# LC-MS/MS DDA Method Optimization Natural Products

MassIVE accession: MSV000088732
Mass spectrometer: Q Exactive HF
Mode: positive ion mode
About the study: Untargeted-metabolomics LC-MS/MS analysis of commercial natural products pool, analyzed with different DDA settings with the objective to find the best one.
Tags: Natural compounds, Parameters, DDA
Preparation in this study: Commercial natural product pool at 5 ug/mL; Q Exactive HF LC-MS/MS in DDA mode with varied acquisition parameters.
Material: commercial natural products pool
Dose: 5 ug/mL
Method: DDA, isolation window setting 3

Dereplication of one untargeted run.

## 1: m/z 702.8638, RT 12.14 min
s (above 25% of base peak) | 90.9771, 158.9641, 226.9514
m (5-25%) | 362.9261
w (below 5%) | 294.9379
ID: No annotation.

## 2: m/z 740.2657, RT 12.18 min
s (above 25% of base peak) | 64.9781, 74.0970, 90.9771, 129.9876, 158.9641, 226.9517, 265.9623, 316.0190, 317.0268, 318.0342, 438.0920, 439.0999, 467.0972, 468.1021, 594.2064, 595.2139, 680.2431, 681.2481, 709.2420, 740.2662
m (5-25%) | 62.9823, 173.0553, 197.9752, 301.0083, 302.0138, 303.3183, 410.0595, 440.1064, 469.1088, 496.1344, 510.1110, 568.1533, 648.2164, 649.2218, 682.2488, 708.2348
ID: Not annotated.

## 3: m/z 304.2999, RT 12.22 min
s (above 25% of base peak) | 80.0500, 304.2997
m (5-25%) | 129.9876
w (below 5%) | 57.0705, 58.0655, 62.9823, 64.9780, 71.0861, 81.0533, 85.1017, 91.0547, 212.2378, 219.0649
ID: [M]+ of C21H38N: Cetylpyridinium, CCCCCCCCCCCCCCCC[n+]1ccccc1, or an isomer much like it. Likely class: Pyridines and derivatives. Confidence 0.92.
Peaks: 57.0705 = C4H9+; 71.0861 = C5H11+; 80.0500 = C5H6N+; 85.1017 = C6H13+; 91.0547 = C7H7+; 304.2997 = C21H38N+ precursor
Possible structures for C21H38N [M]+ (probability): Cetylpyridinium, CCCCCCCCCCCCCCCC[n+]1ccccc1 92%; not listed 8%

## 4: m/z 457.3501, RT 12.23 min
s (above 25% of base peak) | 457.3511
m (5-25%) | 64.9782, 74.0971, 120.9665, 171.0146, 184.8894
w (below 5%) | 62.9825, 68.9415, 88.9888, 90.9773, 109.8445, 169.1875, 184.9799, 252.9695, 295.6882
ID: Not annotated.

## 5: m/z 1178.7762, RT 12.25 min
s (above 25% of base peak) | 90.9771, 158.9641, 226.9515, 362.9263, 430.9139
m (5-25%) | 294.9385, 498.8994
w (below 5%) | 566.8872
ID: Not annotated.

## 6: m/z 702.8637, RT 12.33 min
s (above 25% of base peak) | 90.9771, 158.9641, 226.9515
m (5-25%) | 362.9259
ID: No annotation.

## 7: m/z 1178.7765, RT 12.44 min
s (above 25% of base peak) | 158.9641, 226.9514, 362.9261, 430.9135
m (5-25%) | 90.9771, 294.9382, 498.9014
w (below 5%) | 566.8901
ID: No confident match or formula.

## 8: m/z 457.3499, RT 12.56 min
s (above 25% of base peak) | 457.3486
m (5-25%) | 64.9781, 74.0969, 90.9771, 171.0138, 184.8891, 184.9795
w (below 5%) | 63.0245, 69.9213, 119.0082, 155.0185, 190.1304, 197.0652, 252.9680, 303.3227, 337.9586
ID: No confident match or formula.

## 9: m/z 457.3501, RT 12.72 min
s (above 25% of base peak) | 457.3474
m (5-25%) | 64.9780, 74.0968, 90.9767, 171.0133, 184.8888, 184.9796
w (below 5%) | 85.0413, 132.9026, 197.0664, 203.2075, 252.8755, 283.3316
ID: Not annotated.

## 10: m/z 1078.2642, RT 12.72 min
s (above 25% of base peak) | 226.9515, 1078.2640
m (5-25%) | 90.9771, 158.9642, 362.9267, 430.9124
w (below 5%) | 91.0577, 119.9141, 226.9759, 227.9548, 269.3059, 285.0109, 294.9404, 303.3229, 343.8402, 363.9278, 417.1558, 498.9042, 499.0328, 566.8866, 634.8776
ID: Unassigned.

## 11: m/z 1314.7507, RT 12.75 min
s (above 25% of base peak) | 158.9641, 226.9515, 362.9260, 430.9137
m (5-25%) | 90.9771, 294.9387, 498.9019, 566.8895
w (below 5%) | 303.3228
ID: No annotation.

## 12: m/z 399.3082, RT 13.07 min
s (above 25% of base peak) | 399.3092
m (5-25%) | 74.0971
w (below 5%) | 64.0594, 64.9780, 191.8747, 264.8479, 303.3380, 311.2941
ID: Not annotated.

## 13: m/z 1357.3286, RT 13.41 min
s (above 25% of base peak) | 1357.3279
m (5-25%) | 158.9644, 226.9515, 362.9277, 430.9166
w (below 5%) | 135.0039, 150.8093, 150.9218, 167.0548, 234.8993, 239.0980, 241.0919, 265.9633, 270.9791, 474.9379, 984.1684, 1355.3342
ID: No confident match or formula.

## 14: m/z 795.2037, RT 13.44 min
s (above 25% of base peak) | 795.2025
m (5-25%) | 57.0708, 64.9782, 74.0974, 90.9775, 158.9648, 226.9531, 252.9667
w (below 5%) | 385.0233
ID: No annotation.

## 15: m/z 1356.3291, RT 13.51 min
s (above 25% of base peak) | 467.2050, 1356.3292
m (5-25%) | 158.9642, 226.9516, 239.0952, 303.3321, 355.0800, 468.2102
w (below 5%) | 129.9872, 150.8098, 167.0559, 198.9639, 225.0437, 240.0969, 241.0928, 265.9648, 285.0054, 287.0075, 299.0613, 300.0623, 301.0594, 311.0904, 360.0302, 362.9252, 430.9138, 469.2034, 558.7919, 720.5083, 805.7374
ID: No annotation.

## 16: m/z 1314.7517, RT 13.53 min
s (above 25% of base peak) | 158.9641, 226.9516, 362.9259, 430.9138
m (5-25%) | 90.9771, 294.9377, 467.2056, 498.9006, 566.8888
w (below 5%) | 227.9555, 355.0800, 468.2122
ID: No annotation.

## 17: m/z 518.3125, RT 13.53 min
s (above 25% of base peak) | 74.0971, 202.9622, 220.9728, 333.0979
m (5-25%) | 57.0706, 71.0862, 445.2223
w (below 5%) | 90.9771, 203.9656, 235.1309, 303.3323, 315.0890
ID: Not annotated.

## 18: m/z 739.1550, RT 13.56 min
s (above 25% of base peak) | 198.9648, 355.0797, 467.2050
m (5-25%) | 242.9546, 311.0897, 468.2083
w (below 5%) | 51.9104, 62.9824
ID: Not annotated.
